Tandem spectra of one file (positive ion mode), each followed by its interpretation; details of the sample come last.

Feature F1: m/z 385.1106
strong (>30%): 95.0493 [C6H7O+]
medium (5-30%): 208.0971 209.0815 [C11H13O4+] 209.1146
weak (<5%): 85.0286 [C4H5O2+] 191.0704 [C11H11O3+] 191.1427 [C13H19O+] 193.0861 [C11H13O3+]
Interpretation: Ion C17H21O10+, likely [M+H]+ of C17H20O10; structure open. Retention 2.6 min.

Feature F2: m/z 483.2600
strong (>30%): 141.0183 [C6H5O4+] 289.2158 [C19H29O2+]
medium (5-30%): 151.0756 [C9H11O2+] 207.1380 [C13H19O2+] 253.1951 [C19H25+] 271.2054 [C19H27O+] 290.2187 307.1877 307.2261 [C19H31O3+]
weak (<5%): 135.1169 [C10H15+]
Interpretation: Ion formula probably C25H39O9+. Retention 3.3 min.
Structure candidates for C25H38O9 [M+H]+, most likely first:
  0.40 11-beta-hydroxyandrosterone-3-glucuronide, CC12CC(O)C3C(CCC4CC(OC5OC(C(=O)O)C(O)C(O)C5O)CCC43C)C1CCC2=O
  0.60 none of these

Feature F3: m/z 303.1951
strong (>30%): 117.0699 [C9H9+] 199.1482 [C15H19+] 239.1796 [C18H23+] 257.1900 [C18H25O+] 285.1846 [C19H25O2+] 303.1950 [precursor]
medium (5-30%): 81.0701 [C6H9+] 95.0856 [C7H11+] 97.0649 [C6H9O+] 143.0856 [C11H11+] 157.1014 [C12H13+] 159.1170 [C12H15+] 161.1327 [C12H17+] 183.1170 [C14H15+] 197.1325 [C15H17+] 227.1434 [C16H19O+] 245.1539 [C16H21O2+] 258.1931
Interpretation: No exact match. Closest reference: Damsin, C=C1C(=O)OC2C1CCC(C)C1CCC(=O)C12C ([M+H]+ 249.1485), shifted by +54.0470 (+C4H6). 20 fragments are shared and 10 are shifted. So [M+H]+ of C19H26O3. The formula is firmer than the structure. Retention 3.0 min.

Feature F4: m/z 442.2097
strong (>30%): 231.1384 [C15H19O2+] 249.1487 [C15H21O3+]
medium (5-30%): 85.0298 91.0556 95.0868 105.0701 [C8H9+] 109.1013 [C8H13+] 117.0547 [C5H9O3+] 145.1015 [C11H13+] 149.0600 [C9H9O2+] 159.1170 [C12H15+] 185.1327 [C14H17+] 203.1068 [C13H15O2+] 213.1277 [C15H17O+] 229.1227 [C15H17O2+] 230.1261 247.1694 [C16H23O2+] 250.1520
Interpretation: Ion C21H32NO9+, likely [M+NH4]+ of C21H28O9; structure open. Retention 3.4 min.

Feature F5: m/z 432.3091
strong (>30%): 76.0397 [C2H6NO2+] 81.0702 [C6H9+] 95.0856 [C7H11+] 107.0857 [C8H11+] 135.1169 [C10H15+] 145.1014 [C11H13+] 147.1170 [C11H15+] 161.1328 [C12H17+] 255.2110 [C19H27+] 256.2143 321.2578 [C24H33+] 339.2688 [C24H35O+] 414.3008 [C26H40NO3+]
medium (5-30%): 119.0858 [C9H11+] 121.1012 [C9H13+] 133.1014 [C10H13+] 159.1172 [C12H15+] 203.1798 [C15H23+]
Interpretation: Composition C26H42NO4+; not identified further. Class: Steroids and steroid derivatives. Retention 4.0 min.

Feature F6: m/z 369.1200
strong (>30%): 83.0494 [C5H7O+] 111.0442 [C6H7O2+] 193.0861 [C11H13O3+]
medium (5-30%): 85.0286 [C4H5O2+] 125.0599 [C7H9O2+] 141.0184 [C6H5O4+] 176.0705 192.1015 193.1204 193.1344 194.1177
weak (<5%): 130.0653 175.0756 [C11H11O2+] 176.1071 192.0643 194.0912
Interpretation: Ion C17H21O9+, likely [M+H]+ of C17H20O9; structure open. Retention 2.6 min.

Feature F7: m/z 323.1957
strong (>30%): 81.0702 [C6H9+] 93.0701 [C7H9+] 129.0660 [C5H9N2O2+] 130.0501 [C5H8NO3+] 147.0766 [C5H11N2O3+] 159.1171 [C12H15+] 177.1277 [C12H17O+]
medium (5-30%): 79.0545 [C6H7+] 83.0606 [C4H7N2+] 84.0446 [C4H6NO+] 101.0711 [C4H9N2O+] 107.0857 [C8H11+] 119.0858 [C9H11+] 121.1013 [C9H13+] 133.1014 [C10H13+] 135.1170 [C10H15+] 149.1329 [C11H17+] 197.1367
Interpretation: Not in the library, but it fragments like FA 10:2 amide of glutamine offset by +26.0157 = +C2H2. 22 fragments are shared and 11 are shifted. Formula C17H26N2O4, [M+H]+. Probably C2H2 more (two carbons and a double bond); the site is not known. The scaffold is a hypothesis. Retention 3.7 min.

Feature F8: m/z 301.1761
strong (>30%): 116.0708 [C5H10NO2+] 158.1179 [C8H16NO2+]
medium (5-30%): 70.0656 [C4H8N+] 86.0967 [C5H12N+]
Interpretation: Ion C14H25N2O5+, likely [M+H]+ of C14H24N2O5; structure open. Class: Carboxylic acids and derivatives. Retention 2.4 min.
Structure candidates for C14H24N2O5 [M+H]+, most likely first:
  0.14 CCC(C)C(NC(=O)C(C)O)C(=O)N1CCCC1C(=O)O (in silico)
  0.86 none of these

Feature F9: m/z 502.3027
strong (>30%): 141.0183 [C6H5O4+] 255.2108 [C19H27+] 273.2212 [C19H29O+]
medium (5-30%): 107.0858 [C8H11+] 135.1171 [C10H15+] 143.1069 [C8H15O2+] 145.1012 [C11H13+] 147.1172 [C11H15+] 149.0236 [C8H5O3+] 159.0290 [C6H7O5+] 159.1170 [C12H15+] 167.0341 [C8H7O4+] 173.1327 [C13H17+] 199.1483 [C15H19+] 215.1800 [C16H23+] 256.2143 272.2094 291.2315 [C19H31O2+]
Interpretation: Ion C25H44NO9+, likely [M+NH4]+ of C25H40O9; structure open. Class: Steroids and steroid derivatives. Retention 3.5 min.

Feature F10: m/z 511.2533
strong (>30%): 253.1953 [C19H25+] 271.2056 [C19H27O+] 299.2002 [C20H27O2+]
medium (5-30%): 81.0701 [C6H9+] 93.0701 [C7H9+] 95.0856 [C7H11+] 105.0699 [C8H9+] 107.0855 [C8H11+] 109.1014 [C8H13+] 145.1013 [C11H13+] 147.1173 [C11H15+] 151.0756 [C9H11O2+] 173.1329 [C13H17+] 189.1276 [C13H17O+] 211.1485 [C16H19+] 219.1381 [C14H19O2+] 281.1905 [C20H25O+] 317.2108 [C20H29O3+]
Interpretation: Ion C26H39O10+, likely [M+H]+ of C26H38O10; structure open. Retention 2.9 min.

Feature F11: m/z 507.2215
strong (>30%): 147.0442 [C9H7O2+] 313.1795 [C20H25O3+]
medium (5-30%): 73.0287 [C3H5O2+] 85.0286 [C4H5O2+] 113.0234 [C5H5O3+] 131.0340 [C5H7O4+] 137.0599 [C8H9O2+] 141.0183 [C6H5O4+] 159.0290 [C6H7O5+] 161.0599 [C10H9O2+] 271.2055 [C19H27O+] 295.1688 [C20H23O2+] 313.2158 [C21H29O2+] 331.1903 [C20H27O4+] 331.2274 [C21H31O3+] 507.2226 [precursor]
weak (<5%): 161.0962 [C11H13O+] 189.0547 [C11H9O3+]
Interpretation: Composition C26H35O10+; not identified further. Retention 3.0 min.

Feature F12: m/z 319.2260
strong (>30%): 81.0701 [C6H9+] 93.0701 [C7H9+] 95.0857 [C7H11+] 107.0857 [C8H11+] 109.1014 [C8H13+] 113.0599 [C6H9O2+] 119.0857 [C9H11+] 121.1013 [C9H13+] 123.0806 [C8H11O+] 133.1012 [C10H13+] 135.1169 [C10H15+] 145.1013 [C11H13+] 159.1171 [C12H15+] 163.1483 [C12H19+] 219.1384 [C14H19O2+] 301.2159 [C20H29O2+] 319.2274 [precursor]
medium (5-30%): 283.2054
Interpretation: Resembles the [M+H-H2O]+ spectrum of FA 18:3 (m/z 261.2213); the precursor differs by +C2H2O2. (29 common, 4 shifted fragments) That gives C20H31O3+. The scaffold is a hypothesis. Retention 3.2 min.

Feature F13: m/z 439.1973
strong (>30%): 149.0963 [C10H13O+] 217.0324 [C6H10NaO7+] 245.1523 [C14H22NaO2+] 263.1624 [C14H24NaO3+]
medium (5-30%): 81.0702 [C6H9+] 85.0286 [C4H5O2+] 95.0858 [C7H11+] 107.0858 [C8H11+] 109.1015 [C8H13+] 121.1012 [C9H13+] 185.0966 [C13H13O+] 199.0215 [C6H8NaO6+] 229.1226 [C15H17O2+] 245.1175 247.1333 [C15H19O3+] 262.1487 263.1280 [C15H19O4+] 264.1636
Interpretation: Ion C20H32NaO9+, likely [M+Na]+ of C20H32O9; structure open. Retention 3.5 min.

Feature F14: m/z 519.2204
strong (>30%): 199.0216 [C6H8NaO6+] 343.1893 [C19H28NaO4+]
medium (5-30%): 114.0664 137.0598 [C8H9O2+] 151.0754 [C9H11O2+] 176.0708 181.0113 [C6H6NaO5+] 219.0658 [C12H11O4+] 343.1592 [C13H27O10+] 344.1910 519.2194 [precursor]
weak (<5%): 95.0857 [C7H11+] 343.1185
Interpretation: Ion C25H36NaO10+, likely [M+Na]+ of C25H36O10; structure open. Retention 3.1 min.

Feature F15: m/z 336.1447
strong (>30%): 85.0286 [C4H5O2+] 125.0234 [C6H5O3+]
medium (5-30%): 60.0813 [C3H10N+] 86.0966 [C5H12N+] 120.0809 [C8H10N+] 175.0392 [C10H7O3+] 193.0497 [C10H9O4+] 277.0705 [C14H13O6+] 336.1441 [precursor]
Interpretation: Composition C17H22NO6+; not identified further. Retention 2.6 min.

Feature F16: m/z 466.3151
strong (>30%): 76.0396 [C2H6NO2+] 209.1327 [C16H17+] 271.2056 [C19H27O+] 272.2090 289.2160 [C19H29O2+] 290.2193 319.2419 [C24H31+] 337.2526 [C24H33O+] 412.2851 [C26H38NO3+]
medium (5-30%): 133.1012 [C10H13+] 147.1170 [C11H15+] 159.1170 [C12H15+] 161.0964 [C11H13O+] 161.1327 [C12H17+] 189.1277 [C13H17O+] 199.1483 [C15H19+] 227.1435 [C16H19O+] 430.2953 [C26H40NO4+]
Interpretation: Composition C26H44NO6+; not identified further. Class: Steroids and steroid derivatives. Retention 3.5 min.

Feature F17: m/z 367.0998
strong (>30%): 191.0686 [C9H12NaO3+]
medium (5-30%): 81.0701 [C6H9+] 85.0287 [C4H5O2+] 95.0856 [C7H11+] 99.0807 [C6H11O+] 109.1014 [C8H13+] 136.0759 145.1015 [C11H13+] 155.1069 [C9H15O2+] 173.0962 [C12H13O+] 173.1173 [C9H17O3+] 190.0495 190.0858 191.1039 [C10H16NaO2+] 192.0655 192.1020 199.0220 [C6H8NaO6+] 367.0975 [precursor]
Interpretation: Ion C15H20NaO9+, likely [M+Na]+ of C15H20O9; structure open. Retention 2.4 min.

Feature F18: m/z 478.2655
strong (>30%): 85.0286 [C4H5O2+] 478.2649 [precursor]
medium (5-30%): 71.0859 [C5H11+] 243.1591 [C13H23O4+] 302.2322 [C16H32NO4+] 303.1952 [C19H27O3+]
Interpretation: Ion formula probably C22H40NO10+. Retention 3.1 min.

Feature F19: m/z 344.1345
strong (>30%): 85.0286 [C4H5O2+] 151.0756 [C9H11O2+]
medium (5-30%): 60.0813 81.0338 [C5H5O+] 105.0700 [C8H9+] 113.0234 [C5H5O3+] 119.0493 [C8H7O+] 137.0963 [C9H13O+] 141.0183 [C6H5O4+] 239.1281 [C13H19O4+]
weak (<5%): 91.0544 [C7H7+] 95.0857 [C7H11+] 131.0340 [C5H7O4+] 133.0649 [C9H9O+] 159.0291 [C6H7O5+] 167.1069 [C10H15O2+]
Interpretation: Ion C15H22NO8+, likely [M+NH4]+ of C15H18O8; structure open. Class: Organooxygen compounds. Retention 2.6 min.
Structure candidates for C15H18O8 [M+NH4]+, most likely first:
  0.32 4-vinylguaiacol glucuronide, C=Cc1ccc(OC2OC(C(=O)O)C(O)C(O)C2O)c(OC)c1
  0.68 none of these

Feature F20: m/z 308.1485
strong (>30%): 85.0287 [C4H5O2+] 308.1492 [precursor]
medium (5-30%): 121.0650 [C8H9O+] 147.0443 [C9H7O2+] 165.0549 [C9H9O3+] 249.0760 [C13H13O5+]
weak (<5%): 81.0338 [C5H5O+] 130.0502 [C5H8NO3+]
Interpretation: Composition C16H22NO5+; not identified further. Retention 2.2 min.

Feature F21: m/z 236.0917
strong (>30%): 190.0865 [C11H12NO2+]
medium (5-30%): 122.0602 [C7H8NO+] 130.0653 [C9H8N+] 148.0395 [C8H6NO2+] 161.0713 162.0916 [C10H12NO+] 218.0817 [C12H12NO3+] 236.0917 [precursor]
weak (<5%): 172.0760 [C11H10NO+] 176.0703 [C10H10NO2+] 191.0897
Interpretation: Ion C12H14NO4+, likely [M+H]+ of C12H13NO4; structure open. Retention 2.2 min.

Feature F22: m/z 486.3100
strong (>30%): 257.2266 [C19H29+]
medium (5-30%): 81.0701 [C6H9+] 95.0856 [C7H11+] 109.1013 [C8H13+] 121.1011 [C9H13+] 135.1170 [C10H15+] 141.0182 [C6H5O4+] 147.1170 [C11H15+] 161.1326 [C12H17+] 175.1482 [C13H19+] 258.2298
weak (<5%): 149.1324 [C11H17+]
Interpretation: Ion C25H44NO8+, likely [M+NH4]+ of C25H40O8; structure open. Class: Steroids and steroid derivatives. Retention 4.1 min.
Structure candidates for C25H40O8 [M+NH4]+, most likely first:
  0.45 Androstanediol glucuronide, CC12CCC3C(CCC4CC(OC5OC(C(=O)O)C(O)C(O)C5O)CCC43C)C1CCC2O
  0.22 3alpha-hydroxy-5alpha-androstane 17-O-(beta-glucuronate), CC12CCC(O)CC1CCC1C2CCC2(C)C(OC3OC(C(=O)O)C(O)C(O)C3O)CCC12
  0.05 3,17-Androstanediol glucuronide, CC12CCC3C(CCC4CC(OC(=O)C5OC(O)C(O)C(O)C5O)CCC43C)C1CCC2O
  0.04 CC12CCC(O)CC1CCC1C2CCC2(C)C(OC3C(O)OC(C(=O)O)C(O)C3O)CCC12
  0.24 none of these

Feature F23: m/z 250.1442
strong (>30%): 120.0809 [C8H10N+] 166.0865 [C9H12NO2+]
medium (5-30%): 57.0704 [C4H9+] 72.0812 [C4H10N+] 81.0702 [C6H9+] 85.0650 [C5H9O+] 91.0543 [C7H7+] 93.0574 93.0700 [C7H9+] 95.0856 [C7H11+] 105.0701 [C8H9+] 107.0857 [C8H11+] 109.1013 [C8H13+] 119.0859 [C9H11+] 121.1014 [C9H13+] 189.1639 209.1177 [C12H17O3+] 233.1172 [C14H17O3+]
Interpretation: Composition C14H20NO3+; not identified further. Class: Carboxylic acids and derivatives. Retention 3.5 min.

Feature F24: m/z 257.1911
strong (>30%): 159.1170 [C12H15+] 199.1482 [C15H19+] 239.1799 [C18H23+] 257.1902 [precursor]
medium (5-30%): 81.0701 [C6H9+] 95.0856 [C7H11+] 97.0649 [C6H9O+] 105.0700 [C8H9+] 117.0699 [C9H9+] 119.0856 [C9H11+] 133.1012 [C10H13+] 143.0858 [C11H11+] 157.1014 [C12H13+] 161.1327 [C12H17+] 183.1169 [C14H15+] 185.1326 [C14H17+] 197.1327 [C15H17+] 211.1465
Interpretation: Composition C18H25O+; not identified further. Retention 3.0 min.

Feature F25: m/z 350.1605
strong (>30%): 85.0286 [C4H5O2+] 125.0234 [C6H5O3+] 350.1604 [precursor]
medium (5-30%): 60.0813 [C3H10N+] 189.0548 [C11H9O3+] 207.0655 [C11H11O4+] 209.0446 [C10H9O5+] 291.0861 [C15H15O6+]
weak (<5%): 144.1019 [C7H14NO2+] 331.2267
Interpretation: Composition C18H24NO6+; not identified further. Retention 3.0 min.

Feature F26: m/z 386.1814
strong (>30%): 105.0701 [C8H9+] 147.1170 [C11H15+]
medium (5-30%): 67.0546 [C5H7+] 69.0703 [C5H9+] 79.0545 [C6H7+] 81.0702 [C6H9+] 85.0286 [C4H5O2+] 91.0544 [C7H7+] 93.0700 [C7H9+] 107.0857 [C8H11+] 119.0857 [C9H11+] 123.0442 [C7H7O2+] 131.0857 [C10H11+] 133.1014 [C10H13+] 137.0599 [C8H9O2+] 151.0756 [C9H11O2+] 175.1120 [C12H15O+] 193.1225 [C12H17O2+]
Interpretation: Ion C18H28NO8+, likely [M+NH4]+ of C18H24O8; structure open. Class: Organooxygen compounds. Retention 3.7 min.

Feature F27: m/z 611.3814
strong (>30%): 381.3159 [C27H41O+] 399.3265 [C27H43O2+]
medium (5-30%): 81.0702 [C6H9+] 95.0856 [C7H11+] 107.0857 [C8H11+] 109.1014 [C8H13+] 135.1167 [C10H15+] 137.1328 [C10H17+] 141.0184 [C6H5O4+] 145.1014 [C11H13+] 159.1171 [C12H15+] 161.1327 [C12H17+] 213.1635 [C16H21+] 253.1955 [C19H25+] 255.2111 [C19H27+] 363.3062 382.3202 557.3495 [C33H49O7+]
Interpretation: Composition C33H55O10+; not identified further. Class: Steroids and steroid derivatives. Retention 4.0 min.

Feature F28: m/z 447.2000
strong (>30%): 83.0606 [C4H7N2+] 84.0446 [C4H6NO+] 97.1013 [C7H13+] 125.0962 [C8H13O+] 129.0659 [C5H9N2O2+] 130.0501 [C5H8NO3+] 142.1229 [C8H16NO+] 149.0963 [C10H13O+] 255.0652 287.0872 [C11H15N2O7+] 288.0710 [C11H14NO8+]
medium (5-30%): 55.0548 [C4H7+] 85.0286 [C4H5O2+] 101.0711 [C4H9N2O+] 141.0183 [C6H5O4+] 197.0811 [C10H13O4+] 253.1570 305.0977 [C11H17N2O8+]
Interpretation: Composition C19H31N2O10+; not identified further. Class: Carboxylic acids and derivatives. Retention 2.5 min.

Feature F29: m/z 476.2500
strong (>30%): 81.0702 [C6H9+] 219.1750 [C15H23O+] 247.1696 [C16H23O2+] 265.1801 [C16H25O3+]
medium (5-30%): 67.0547 [C5H7+] 95.0856 [C7H11+] 109.1012 [C8H13+] 119.0861 [C9H11+] 121.1009 [C9H13+] 123.1170 [C9H15+] 135.1173 [C10H15+] 145.1012 [C11H13+] 187.1485 [C14H19+] 201.1640 [C15H21+] 229.1587 [C16H21O+] 283.1915 [C16H27O4+] 299.2361 [C21H31O+] 301.1542
Interpretation: Ion C22H38NO10+, likely [M+NH4]+ of C22H34O10; structure open. Retention 4.1 min.

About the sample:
Organism: Homo sapiens
Mass spectrometer: Q Exactive
Material: urine
Clinical group: healthy
Extract: methanol
Method: C18 positive ESI, Q Exactive
Data set: Amerindians UrbanizationGradient
MassIVE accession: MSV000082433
